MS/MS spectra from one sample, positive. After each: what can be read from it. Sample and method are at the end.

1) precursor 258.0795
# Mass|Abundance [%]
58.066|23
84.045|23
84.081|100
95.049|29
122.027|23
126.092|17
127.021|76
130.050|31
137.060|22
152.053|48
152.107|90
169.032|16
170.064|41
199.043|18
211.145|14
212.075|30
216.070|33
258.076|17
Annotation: Ion C11H16NO4S+, likely [M+H]+ of C11H15NO4S; structure open. Eluted at 73 s.
Fragment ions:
  216.070 = C9H14NO3S+ (C2H2O lost)
  212.075 = C10H14NO2S+ (CH2O2 lost)
  199.043 = C9H11O3S+ (C2H5NO lost)
  170.064 = C8H12NOS+ (C3H4O3 lost)
  169.032 = C8H9O2S+ (C3H7NO2 lost)
  152.107 = C9H14NO+ (C2H2O3S lost)
  152.053 = C8H10NS+ (C3H6O4 lost)
  137.060 = C8H9O2+ (C3H7NO2S lost)
  130.050 = C5H8NO3+ (C6H8OS lost)
  127.021 = C6H7OS+ (C5H9NO3 lost)
  126.092 = C7H12NO+ (C4H4O3S lost)
  122.027 = C3H8NO2S+ (C8H8O2 lost)
  95.049 = C6H7O+ (C5H9NO3S lost)
  84.081 = C5H10N+ (C6H6O4S lost)
  84.045 = C4H6NO+ (C7H10O3S lost)
  58.066 = C3H8N+
Ranked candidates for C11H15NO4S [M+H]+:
  CC(=O)NC(CSCC1CC=CC1=O)C(=O)O (8%)
  CC(=O)NC(CSCCc1ccco1)C(=O)O (in silico) (5%)
  CC(=O)NC(CSC1CCC=CC1=O)C(=O)O (in silico) (5%)
  something else (82%)

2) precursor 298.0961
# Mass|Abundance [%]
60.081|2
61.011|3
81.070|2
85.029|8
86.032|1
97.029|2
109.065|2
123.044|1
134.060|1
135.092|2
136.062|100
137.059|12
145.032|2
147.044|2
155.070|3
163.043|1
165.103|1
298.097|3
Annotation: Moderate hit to 5'-methylthioadenosine, CSCC1OC(n2cnc3c(N)ncnc32)C(O)C1O; C11H15N5O3S as [M+H]+. The formula is firmer than the structure. Eluted at 75 s.
Fragment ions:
  298.097 = C11H16N5O3S+ (precursor)
  163.043 = C6H11O3S+ (C5H5N5 lost)
  145.032 = C6H9O2S+ (C5H7N5O lost)
  136.062 = C5H6N5+ (C6H10O3S lost)
  97.029 = C5H5O2+
  61.011 = C2H5S+

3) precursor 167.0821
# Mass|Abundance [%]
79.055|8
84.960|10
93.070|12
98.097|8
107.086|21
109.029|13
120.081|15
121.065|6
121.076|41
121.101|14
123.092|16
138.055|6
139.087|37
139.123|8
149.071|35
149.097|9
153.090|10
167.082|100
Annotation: Ion C8H11N2O2+, likely [M+H]+ of C8H10N2O2; structure open. Eluted at 84 s.
Fragment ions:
  167.082 = C8H11N2O2+ (precursor)
  149.071 = C8H9N2O+ (H2O lost)
  139.087 = C7H11N2O+ (CO lost)
  138.055 = C7H8NO2+ (CH3N lost)
  123.092 = C7H11N2+ (CO2 lost)
  121.076 = C7H9N2+ (CH2O2 lost)
  109.029 = C6H5O2+ (C2H6N2 lost)
  93.070 = C7H9+ (CH2N2O2 lost)
  79.055 = C6H7+ (C2H4N2O2 lost)

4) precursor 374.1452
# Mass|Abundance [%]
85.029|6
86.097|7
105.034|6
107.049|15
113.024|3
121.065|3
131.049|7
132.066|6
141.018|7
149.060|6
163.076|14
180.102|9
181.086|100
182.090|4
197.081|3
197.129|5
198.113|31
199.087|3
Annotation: The ion is C16H24NO9+. Eluted at 87 s.
Fragment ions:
  198.113 = C10H16NO3+ (C6H8O6 lost)
  181.086 = C10H13O3+ (C6H11NO6 lost)
  180.102 = C10H14NO2+ (C6H10O7 lost)
  163.076 = C10H11O2+
  149.060 = C9H9O2+
  141.018 = C6H5O4+
  131.049 = C9H7O+
  107.049 = C7H7O+
  105.034 = C7H5O+
  85.029 = C4H5O2+

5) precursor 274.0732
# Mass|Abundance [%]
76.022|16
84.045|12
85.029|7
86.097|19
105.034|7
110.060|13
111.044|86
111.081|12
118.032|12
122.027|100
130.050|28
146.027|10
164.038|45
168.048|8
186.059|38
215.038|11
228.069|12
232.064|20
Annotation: Ion C11H16NO5S+, likely [M+H]+ of C11H15NO5S; structure open. Class: Carboxylic acids and derivatives. Eluted at 87 s.
Fragment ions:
  232.064 = C9H14NO4S+ (C2H2O lost)
  228.069 = C10H14NO3S+ (CH2O2 lost)
  215.038 = C9H11O4S+ (C2H5NO lost)
  186.059 = C8H12NO2S+ (C3H4O3 lost)
  168.048 = C8H10NOS+ (C3H6O4 lost)
  164.038 = C5H10NO3S+ (C6H6O2 lost)
  146.027 = C5H8NO2S+ (C6H8O3 lost)
  130.050 = C5H8NO3+ (C6H8O2S lost)
  122.027 = C3H8NO2S+ (C8H8O3 lost)
  118.032 = C4H8NOS+ (C7H8O4 lost)
  111.081 = C7H11O+ (C4H5NO4S lost)
  111.044 = C6H7O2+ (C5H9NO3S lost)
  110.060 = C6H8NO+ (C5H8O4S lost)
  105.034 = C7H5O+ (C4H11NO4S lost)
  86.097 = C5H12N+ (C6H4O5S lost)
  85.029 = C4H5O2+ (C7H11NO3S lost)
  84.045 = C4H6NO+ (C7H10O4S lost)
  76.022 = C2H6NS+ (C9H10O5 lost)

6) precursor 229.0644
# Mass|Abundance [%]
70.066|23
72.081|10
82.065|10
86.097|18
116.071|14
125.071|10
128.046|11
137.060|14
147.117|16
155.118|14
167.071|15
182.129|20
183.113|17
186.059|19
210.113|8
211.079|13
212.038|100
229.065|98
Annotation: Tentative composition C9H13N2O3S+. Eluted at 91 s.
Fragment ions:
  229.065 = C9H13N2O3S+ (precursor)
  212.038 = C9H10NO3S+ (NH3 lost)
  186.059 = C8H12NO2S+ (HNCO lost)
  167.071 = C9H11O3+ (H2N2S lost)
  137.060 = C8H9O2+ (CH4N2OS lost)
  125.071 = C6H9N2O+ (C3H4O2S lost)
  116.071 = C5H10NO2+ (C4H3NOS lost)
  82.065 = C5H8N+ (C4H5NO3S lost)
  72.081 = C4H10N+ (C5H3NO3S lost)
  70.066 = C4H8N+ (C5H5NO3S lost)

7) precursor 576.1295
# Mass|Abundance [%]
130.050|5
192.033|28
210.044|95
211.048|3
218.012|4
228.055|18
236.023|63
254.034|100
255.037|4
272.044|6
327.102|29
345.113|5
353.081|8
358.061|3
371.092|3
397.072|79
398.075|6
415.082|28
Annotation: Not annotated. Eluted at 93 s.

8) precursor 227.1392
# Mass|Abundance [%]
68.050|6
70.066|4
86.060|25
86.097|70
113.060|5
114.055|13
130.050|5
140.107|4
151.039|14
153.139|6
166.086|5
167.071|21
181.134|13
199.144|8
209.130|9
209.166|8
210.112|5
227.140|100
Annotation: Ion C11H19N2O3+, likely [M+H]+ of C11H18N2O3; structure open. Eluted at 99 s.
Fragment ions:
  227.140 = C11H19N2O3+ (precursor)
  210.112 = C11H16NO3+ (NH3 lost)
  209.130 = C11H17N2O2+ (H2O lost)
  199.144 = C10H19N2O2+ (CO lost)
  181.134 = C10H17N2O+ (CH2O2 lost)
  167.071 = C9H11O3+ (C2H8N2 lost)
  166.086 = C9H12NO2+ (C2H7NO lost)
  153.139 = C9H17N2+ (C2H2O3 lost)
  140.107 = C8H14NO+ (C3H5NO2 lost)
  130.050 = C5H8NO3+ (C6H11N lost)
  114.055 = C5H8NO2+ (C6H11NO lost)
  113.060 = C6H9O2+ (C5H10N2O lost)
  86.097 = C5H12N+ (C6H7NO3 lost)
  86.060 = C4H8NO+ (C7H11NO2 lost)
  70.066 = C4H8N+ (C7H11NO3 lost)
  68.050 = C4H6N+ (C7H13NO3 lost)
Ranked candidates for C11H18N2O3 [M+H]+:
  CCC(C)C1NC(=O)C2C(O)CCN2C1=O (8%)
  CCC(C)C1NC(=O)C2CCC(O)N2C1=O (4%)
  CC(C)CC1NC(=O)C2C(O)CCN2C1=O (3%)
  something else (85%)

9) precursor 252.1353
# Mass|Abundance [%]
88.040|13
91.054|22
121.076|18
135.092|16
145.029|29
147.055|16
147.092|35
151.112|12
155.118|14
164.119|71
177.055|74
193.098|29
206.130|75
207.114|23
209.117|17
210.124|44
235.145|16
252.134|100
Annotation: Ion C12H18N3O3+, likely [M+H]+ of C12H17N3O3; structure open. Class: Carboxylic acids and derivatives. Eluted at 101 s.
Fragment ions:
  252.134 = C12H18N3O3+ (precursor)
  210.124 = C10H16N3O2+ (C2H2O lost)
  207.114 = C11H15N2O2+ (CH3NO lost)
  206.130 = C11H16N3O+ (CH2O2 lost)
  193.098 = C10H13N2O2+ (C2H5NO lost)
  177.055 = C10H9O3+ (C2H9N3 lost)
  164.119 = C9H14N3+ (C3H4O3 lost)
  155.118 = C8H15N2O+ (C4H3NO2 lost)
  151.112 = C10H15O+ (C2H3N3O2 lost)
  147.092 = C9H11N2+ (C3H7NO3 lost)
  147.055 = C8H7N2O+ (C4H11NO2 lost)
  145.029 = C9H5O2+ (C3H13N3O lost)
  135.092 = C8H11N2+ (C4H7NO3 lost)
  121.076 = C7H9N2+ (C5H9NO3 lost)
  91.054 = C7H7+ (C5H11N3O3 lost)
  88.040 = C3H6NO2+ (C9H12N2O lost)

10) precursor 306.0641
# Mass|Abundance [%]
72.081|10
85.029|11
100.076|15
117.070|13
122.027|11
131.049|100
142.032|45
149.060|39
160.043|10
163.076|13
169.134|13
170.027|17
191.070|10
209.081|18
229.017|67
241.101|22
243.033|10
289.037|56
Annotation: Tentative composition C11H16NO7S+. Eluted at 109 s.
Fragment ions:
  289.037 = C11H13O7S+ (NH3 lost)
  243.033 = C10H11O5S+ (CH5NO2 lost)
  229.017 = C9H9O5S+ (C2H7NO2 lost)
  209.081 = C11H13O4+ (H3NO3S lost)
  170.027 = C7H8NO2S+ (C4H8O5 lost)
  163.076 = C10H11O2+ (CH5NO5S lost)
  160.043 = C6H10NO2S+ (C5H6O5 lost)
  149.060 = C9H9O2+ (C2H7NO5S lost)
  131.049 = C9H7O+ (C2H9NO6S lost)
  117.070 = C9H9+ (C2H7NO7S lost)
  85.029 = C4H5O2+

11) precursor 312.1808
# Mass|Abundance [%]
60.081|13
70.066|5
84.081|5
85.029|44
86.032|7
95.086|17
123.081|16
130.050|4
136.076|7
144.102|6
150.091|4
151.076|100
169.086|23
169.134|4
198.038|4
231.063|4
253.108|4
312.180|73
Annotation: The ion is C16H26NO5+. Eluted at 112 s.
Fragment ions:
  312.180 = C16H26NO5+ (precursor)
  169.086 = C9H13O3+ (C7H13NO2 lost)
  151.076 = C9H11O2+ (C7H15NO3 lost)
  150.091 = C9H12NO+ (C7H14O4 lost)
  144.102 = C7H14NO2+ (C9H12O3 lost)
  136.076 = C8H10NO+ (C8H16O4 lost)
  130.050 = C5H8NO3+ (C11H18O2 lost)
  123.081 = C8H11O+ (C8H15NO4 lost)
  95.086 = C7H11+
  85.029 = C4H5O2+
  84.081 = C5H10N+
  70.066 = C4H8N+
  60.081 = C3H10N+

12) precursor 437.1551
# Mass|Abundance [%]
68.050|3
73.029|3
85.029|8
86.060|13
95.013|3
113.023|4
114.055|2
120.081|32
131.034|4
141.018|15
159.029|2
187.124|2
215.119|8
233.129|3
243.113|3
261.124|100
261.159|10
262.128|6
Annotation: Ion C20H25N2O9+, likely [M+H]+ of C20H24N2O9; structure open. Eluted at 113 s.
Fragment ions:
  261.159 = C15H21N2O2+ (C5H4O7 lost)
  261.124 = C14H17N2O3+ (C6H8O6 lost)
  215.119 = C13H15N2O+
  141.018 = C6H5O4+
  120.081 = C8H10N+
  86.060 = C4H8NO+
  85.029 = C4H5O2+
Ranked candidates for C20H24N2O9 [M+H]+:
  O=C(O)C1OC(OC2CC3C(=O)NC(Cc4ccccc4)C(=O)N3C2)C(O)C(O)C1O (in silico) (19%)
  something else (81%)

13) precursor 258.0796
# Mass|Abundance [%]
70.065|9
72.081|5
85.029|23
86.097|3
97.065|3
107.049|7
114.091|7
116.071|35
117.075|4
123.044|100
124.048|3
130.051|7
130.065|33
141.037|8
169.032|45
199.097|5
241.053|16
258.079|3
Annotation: The ion is C11H16NO4S+. Eluted at 114 s.
Fragment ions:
  258.079 = C11H16NO4S+ (precursor)
  241.053 = C11H13O4S+ (NH3 lost)
  199.097 = C10H15O4+ (CHNS lost)
  169.032 = C8H9O2S+ (C3H7NO2 lost)
  141.037 = C7H9OS+ (C4H7NO3 lost)
  130.065 = C9H8N+ (C2H8O4S lost)
  130.051 = C5H8NO3+ (C6H8OS lost)
  123.044 = C7H7O2+ (C4H9NO2S lost)
  116.071 = C5H10NO2+ (C6H6O2S lost)
  114.091 = C6H12NO+ (C5H4O3S lost)
  107.049 = C7H7O+ (C4H9NO3S lost)
  85.029 = C4H5O2+ (C7H11NO2S lost)
  72.081 = C4H10N+ (C7H6O4S lost)
  70.065 = C4H8N+ (C7H8O4S lost)

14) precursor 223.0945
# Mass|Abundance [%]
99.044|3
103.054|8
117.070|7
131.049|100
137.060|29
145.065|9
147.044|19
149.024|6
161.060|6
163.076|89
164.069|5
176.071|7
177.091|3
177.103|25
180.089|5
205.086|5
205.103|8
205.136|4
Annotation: The ion is C10H16NaO4+. This ion alone may not settle the call. Eluted at 116 s.
Fragment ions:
  163.076 = C10H11O2+ (H5NaO2 lost)
  145.065 = C10H9O+ (H7NaO3 lost)
  137.060 = C8H9O2+ (C2H7NaO2 lost)
  131.049 = C9H7O+ (CH9NaO3 lost)
  117.070 = C9H9+ (CH7NaO4 lost)
  103.054 = C8H7+ (C2H9NaO4 lost)

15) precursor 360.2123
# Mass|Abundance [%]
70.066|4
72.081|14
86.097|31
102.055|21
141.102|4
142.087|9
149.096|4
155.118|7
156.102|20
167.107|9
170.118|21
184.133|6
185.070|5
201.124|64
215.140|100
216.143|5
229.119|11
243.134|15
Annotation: Ion C16H30N3O6+, likely [M+H]+ of C16H29N3O6; structure open. Eluted at 124 s.
Fragment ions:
  243.134 = C11H19N2O4+ (C5H11NO2 lost)
  229.119 = C10H17N2O4+ (C6H13NO2 lost)
  215.140 = C10H19N2O3+ (C6H11NO3 lost)
  201.124 = C9H17N2O3+ (C7H13NO3 lost)
  185.070 = C11H9N2O+ (C5H21NO5 lost)
  184.133 = C10H18NO2+ (C6H12N2O4 lost)
  170.118 = C9H16NO2+ (C7H14N2O4 lost)
  167.107 = C10H15O2+ (C6H15N3O4 lost)
  156.102 = C8H14NO2+
  155.118 = C8H15N2O+
  149.096 = C10H13O+
  142.087 = C7H12NO2+
  141.102 = C7H13N2O+
  102.055 = C4H8NO2+
  86.097 = C5H12N+
  72.081 = C4H10N+

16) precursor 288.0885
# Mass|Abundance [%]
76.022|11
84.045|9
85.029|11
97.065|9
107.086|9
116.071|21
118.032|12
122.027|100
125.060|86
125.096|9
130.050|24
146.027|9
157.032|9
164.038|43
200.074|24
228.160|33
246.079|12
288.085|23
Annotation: Ion C12H18NO5S+, likely [M+H]+ of C12H17NO5S; structure open. Eluted at 128 s.
Fragment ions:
  246.079 = C10H16NO4S+ (C2H2O lost)
  200.074 = C9H14NO2S+ (C3H4O3 lost)
  164.038 = C5H10NO3S+ (C7H8O2 lost)
  157.032 = C7H9O2S+ (C5H9NO3 lost)
  146.027 = C5H8NO2S+ (C7H10O3 lost)
  130.050 = C5H8NO3+ (C7H10O2S lost)
  125.096 = C8H13O+ (C4H5NO4S lost)
  125.060 = C7H9O2+ (C5H9NO3S lost)
  122.027 = C3H8NO2S+ (C9H10O3 lost)
  118.032 = C4H8NOS+ (C8H10O4 lost)
  116.071 = C5H10NO2+ (C7H8O3S lost)
  107.086 = C8H11+ (C4H7NO5S lost)
  97.065 = C6H9O+ (C6H9NO4S lost)
  85.029 = C4H5O2+
  84.045 = C4H6NO+
  76.022 = C2H6NS+

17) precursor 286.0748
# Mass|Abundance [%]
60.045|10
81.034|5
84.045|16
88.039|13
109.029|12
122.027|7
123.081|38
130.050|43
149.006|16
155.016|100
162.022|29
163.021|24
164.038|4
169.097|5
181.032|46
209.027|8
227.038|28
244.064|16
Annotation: Ion C12H16NO5S+, likely [M+H]+ of C12H15NO5S; structure open. Eluted at 135 s.
Fragment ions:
  244.064 = C10H14NO4S+ (C2H2O lost)
  227.038 = C10H11O4S+ (C2H5NO lost)
  209.027 = C10H9O3S+ (C2H7NO2 lost)
  181.032 = C9H9O2S+ (C3H7NO3 lost)
  164.038 = C5H10NO3S+ (C7H6O2 lost)
  163.021 = C9H7OS+ (C3H9NO4 lost)
  162.022 = C5H8NO3S+ (C7H8O2 lost)
  155.016 = C7H7O2S+ (C5H9NO3 lost)
  149.006 = C8H5OS+ (C4H11NO4 lost)
  130.050 = C5H8NO3+ (C7H8O2S lost)
  123.081 = C8H11O+ (C4H5NO4S lost)
  122.027 = C3H8NO2S+ (C9H8O3 lost)
  109.029 = C6H5O2+ (C6H11NO3S lost)
  88.039 = C3H6NO2+ (C9H10O3S lost)
  84.045 = C4H6NO+
  81.034 = C5H5O+
  60.045 = C2H6NO+

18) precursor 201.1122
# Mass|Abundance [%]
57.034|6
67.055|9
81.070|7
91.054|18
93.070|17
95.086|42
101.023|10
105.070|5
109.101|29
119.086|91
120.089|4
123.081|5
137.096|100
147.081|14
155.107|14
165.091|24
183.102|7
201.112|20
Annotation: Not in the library, but it fragments like Hydroxysebacic acid (O=C(O)CCCCCCC(O)CC(=O)O) offset by -18.0106 = -H2O. Ion formula C10H17O4+. Likely change: water lost: an anhydro form, or an in-source dehydration ion of the same compound. Treat the relationship as a lead only. Eluted at 136 s.
Fragment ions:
  201.112 = C10H17O4+ (precursor)
  183.102 = C10H15O3+ (H2O lost)
  165.091 = C10H13O2+ (2 H2O lost)
  155.107 = C9H15O2+ (CH2O2 lost)
  147.081 = C10H11O+ (3 H2O lost)
  137.096 = C9H13O+ (CH2O2 + H2O lost)
  123.081 = C8H11O+ (C2H6O3 lost)
  119.086 = C9H11+ (CH6O4 lost)
  109.101 = C8H13+ (C2H4O4 lost)
  105.070 = C8H9+ (C2H8O4 lost)
  101.023 = C4H5O3+ (C6H12O lost)
  95.086 = C7H11+ (C3H6O4 lost)
  93.070 = C7H9+ (C3H8O4 lost)
  91.054 = C7H7+ (C3H10O4 lost)
  67.055 = C5H7+ (C5H10O4 lost)

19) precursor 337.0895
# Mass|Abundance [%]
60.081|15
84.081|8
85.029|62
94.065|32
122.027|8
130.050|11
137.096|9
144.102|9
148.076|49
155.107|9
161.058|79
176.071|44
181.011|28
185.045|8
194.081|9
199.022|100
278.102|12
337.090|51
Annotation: Ion C14H18NaO8+, likely [M+Na]+ of C14H18O8; structure open. Eluted at 140 s.
Fragment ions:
  337.090 = C14H18NaO8+ (precursor)
  199.022 = C6H8NaO6+ (C8H10O2 lost)
  185.045 = C8H9O5+ (C6H9NaO3 lost)
  181.011 = C6H6NaO5+ (C8H12O3 lost)
  161.058 = C8H10NaO2+ (C6H8O6 lost)
  155.107 = C9H15O2+ (C5H3NaO6 lost)
  137.096 = C9H13O+ (C5H5NaO7 lost)
  85.029 = C4H5O2+

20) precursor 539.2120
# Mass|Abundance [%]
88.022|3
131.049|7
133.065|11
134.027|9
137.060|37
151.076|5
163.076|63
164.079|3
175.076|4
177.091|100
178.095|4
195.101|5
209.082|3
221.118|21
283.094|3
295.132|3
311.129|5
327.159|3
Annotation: Ion C26H35O12+, likely [M+H]+ of C26H34O12; structure open. Eluted at 142 s.
Fragment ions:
  311.129 = C19H19O4+
  221.118 = C13H17O3+
  195.101 = C11H15O3+
  177.091 = C11H13O2+
  175.076 = C11H11O2+
  163.076 = C10H11O2+
  151.076 = C9H11O2+
  137.060 = C8H9O2+
  133.065 = C9H9O+
  131.049 = C9H7O+

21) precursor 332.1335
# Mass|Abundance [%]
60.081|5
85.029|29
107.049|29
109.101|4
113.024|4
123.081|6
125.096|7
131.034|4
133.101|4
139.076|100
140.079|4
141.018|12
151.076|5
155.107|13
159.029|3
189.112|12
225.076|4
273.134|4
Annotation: Ion C14H22NO8+, likely [M+NH4]+ of C14H18O8; structure open. Class: Organooxygen compounds. Eluted at 142 s.
Fragment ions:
  273.134 = C13H21O6+ (CHNO2 lost)
  189.112 = C9H17O4+ (C5H5NO4 lost)
  155.107 = C9H15O2+ (C5H7NO6 lost)
  151.076 = C9H11O2+ (C5H11NO6 lost)
  141.018 = C6H5O4+ (C8H17NO4 lost)
  139.076 = C8H11O2+ (C6H11NO6 lost)
  133.101 = C10H13+ (C4H9NO8 lost)
  125.096 = C8H13O+
  123.081 = C8H11O+
  107.049 = C7H7O+
  85.029 = C4H5O2+

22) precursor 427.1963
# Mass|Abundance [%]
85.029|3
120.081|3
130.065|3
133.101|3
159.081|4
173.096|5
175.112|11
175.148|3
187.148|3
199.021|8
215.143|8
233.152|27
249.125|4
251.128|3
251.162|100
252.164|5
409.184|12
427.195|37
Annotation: Ion C19H32NaO9+, likely [M+Na]+ of C19H32O9; structure open. Eluted at 144 s.
Fragment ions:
  427.195 = C19H32NaO9+ (precursor)
  409.184 = C19H30NaO8+ (H2O lost)
  251.162 = C13H24NaO3+ (C6H8O6 lost)
  233.152 = C13H22NaO2+ (C6H10O7 lost)
  215.143 = C15H19O+
  199.021 = C6H8NaO6+
  175.112 = C12H15O+
  173.096 = C12H13O+
  159.081 = C11H11O+

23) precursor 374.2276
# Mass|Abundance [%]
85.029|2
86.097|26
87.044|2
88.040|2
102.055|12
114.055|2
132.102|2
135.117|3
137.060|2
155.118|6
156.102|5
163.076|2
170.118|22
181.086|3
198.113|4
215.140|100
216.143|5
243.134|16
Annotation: Ion C17H32N3O6+, likely [M+H]+ of C17H31N3O6; structure open. Class: Polypeptides. Eluted at 150 s.
Fragment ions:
  243.134 = C11H19N2O4+ (C6H13NO2 lost)
  215.140 = C10H19N2O3+ (C7H13NO3 lost)
  198.113 = C10H16NO3+ (C7H16N2O3 lost)
  170.118 = C9H16NO2+
  156.102 = C8H14NO2+
  155.118 = C8H15N2O+
  102.055 = C4H8NO2+
  86.097 = C5H12N+

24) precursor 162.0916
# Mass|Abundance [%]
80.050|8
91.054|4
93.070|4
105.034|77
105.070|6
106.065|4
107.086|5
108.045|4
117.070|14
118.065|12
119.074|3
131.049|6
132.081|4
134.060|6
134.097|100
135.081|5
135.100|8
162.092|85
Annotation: The ion is C10H12NO+. Eluted at 152 s.
Fragment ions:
  162.092 = C10H12NO+ (precursor)
  135.081 = C9H11O+ (HCN lost)
  134.097 = C9H12N+ (CO lost)
  134.060 = C8H8NO+ (C2H4 lost)
  131.049 = C9H7O+ (CH5N lost)
  118.065 = C8H8N+ (C2H4O lost)
  117.070 = C9H9+ (CH3NO lost)
  108.045 = C6H6NO+ (C4H6 lost)
  107.086 = C8H11+ (C2HNO lost)
  105.070 = C8H9+ (C2H3NO lost)
  105.034 = C7H5O+ (C3H7N lost)
  91.054 = C7H7+ (C3H5NO lost)
  80.050 = C5H6N+ (C5H6O lost)

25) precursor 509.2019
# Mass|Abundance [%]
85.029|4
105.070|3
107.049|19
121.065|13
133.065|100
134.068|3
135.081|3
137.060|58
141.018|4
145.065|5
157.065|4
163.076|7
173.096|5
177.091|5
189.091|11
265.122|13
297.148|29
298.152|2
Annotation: Ion C25H33O11+, likely [M+H]+ of C25H32O11; structure open. Eluted at 152 s.
Fragment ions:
  297.148 = C19H21O3+
  265.122 = C18H17O2+
  189.091 = C12H13O2+
  177.091 = C11H13O2+
  173.096 = C12H13O+
  163.076 = C10H11O2+
  145.065 = C10H9O+
  141.018 = C6H5O4+
  137.060 = C8H9O2+
  133.065 = C9H9O+
  121.065 = C8H9O+
  107.049 = C7H7O+

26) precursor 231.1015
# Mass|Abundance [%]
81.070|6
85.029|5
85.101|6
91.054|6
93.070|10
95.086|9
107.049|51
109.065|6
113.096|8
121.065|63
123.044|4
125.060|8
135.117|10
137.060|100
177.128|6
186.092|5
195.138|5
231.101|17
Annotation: Formula C14H14O3, ion [M+H]+. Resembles Dihydroresveratrol (C(Cc1cc(O)cc(O)c1)c1ccc(O)cc1) but not peak for peak; possibly an isomer. Eluted at 154 s.
Fragment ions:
  231.101 = C14H15O3+ (precursor)
  137.060 = C8H9O2+ (C6H6O lost)
  125.060 = C7H9O2+ (C7H6O lost)
  123.044 = C7H7O2+ (C7H8O lost)
  121.065 = C8H9O+ (C6H6O2 lost)
  109.065 = C7H9O+ (C7H6O2 lost)
  107.049 = C7H7O+ (C7H8O2 lost)
  93.070 = C7H9+ (C7H6O3 lost)
  91.054 = C7H7+ (C7H8O3 lost)
  81.070 = C6H9+ (C8H6O3 lost)

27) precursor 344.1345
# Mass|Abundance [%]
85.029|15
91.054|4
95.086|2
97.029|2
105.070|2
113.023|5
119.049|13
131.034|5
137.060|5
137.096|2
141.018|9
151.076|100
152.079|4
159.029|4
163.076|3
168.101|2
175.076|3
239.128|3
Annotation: Ion C15H22NO8+, likely [M+NH4]+ of C15H18O8; structure open. Eluted at 155 s.
Fragment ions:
  159.029 = C6H7O5+ (C9H15NO3 lost)
  151.076 = C9H11O2+ (C6H11NO6 lost)
  141.018 = C6H5O4+
  137.060 = C8H9O2+
  131.034 = C5H7O4+
  119.049 = C8H7O+
  113.023 = C5H5O3+
  91.054 = C7H7+
  85.029 = C4H5O2+
Ranked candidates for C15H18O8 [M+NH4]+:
  4-vinylguaiacol glucuronide, C=Cc1ccc(OC2OC(C(=O)O)C(O)C(O)C2O)c(OC)c1 (32%)
  something else (68%)

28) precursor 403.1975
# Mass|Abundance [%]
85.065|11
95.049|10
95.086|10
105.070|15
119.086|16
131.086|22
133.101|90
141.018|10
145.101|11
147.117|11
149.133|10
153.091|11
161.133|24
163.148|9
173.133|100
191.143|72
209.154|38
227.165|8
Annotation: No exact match. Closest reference: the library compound, CC(=O)CCC1=C(C)C(OC2OC(CO)C(O)C(O)C2O)C(O)CC1(C)C ([M+H-H2O]+ 371.2064), shifted by +31.9898 (+O2). That gives C19H31O9+. Most simply two more oxygens, position undetermined. The formula is firmer than the structure. Eluted at 157 s.
Fragment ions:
  209.154 = C13H21O2+ (C6H10O7 lost)
  191.143 = C13H19O+
  173.133 = C13H17+
  163.148 = C12H19+
  153.091 = C9H13O2+
  149.133 = C11H17+
  147.117 = C11H15+
  145.101 = C11H13+
  141.018 = C6H5O4+
  133.101 = C10H13+
  131.086 = C10H11+
  119.086 = C9H11+
  105.070 = C8H9+
  95.086 = C7H11+
  95.049 = C6H7O+

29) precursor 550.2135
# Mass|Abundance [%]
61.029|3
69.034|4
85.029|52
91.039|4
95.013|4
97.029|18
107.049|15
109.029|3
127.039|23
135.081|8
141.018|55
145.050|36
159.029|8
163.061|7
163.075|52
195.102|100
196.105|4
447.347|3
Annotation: Ion C23H36NO14+, likely [M+NH4]+ of C23H32O14; structure open. Eluted at 160 s.
Fragment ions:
  195.102 = C11H15O3+
  163.075 = C10H11O2+
  163.061 = C6H11O5+
  159.029 = C6H7O5+
  145.050 = C6H9O4+
  141.018 = C6H5O4+
  135.081 = C9H11O+
  127.039 = C6H7O3+
  107.049 = C7H7O+
  97.029 = C5H5O2+
  85.029 = C4H5O2+
  69.034 = C4H5O+

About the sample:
Source: Homo sapiens
MS platform: Q Exactive
This injection: clinical group: healthy; method: C18 positive ESI, Q Exactive; extract: methanol; material: urine
Dataset: Amerindians UrbanizationGradient
MassIVE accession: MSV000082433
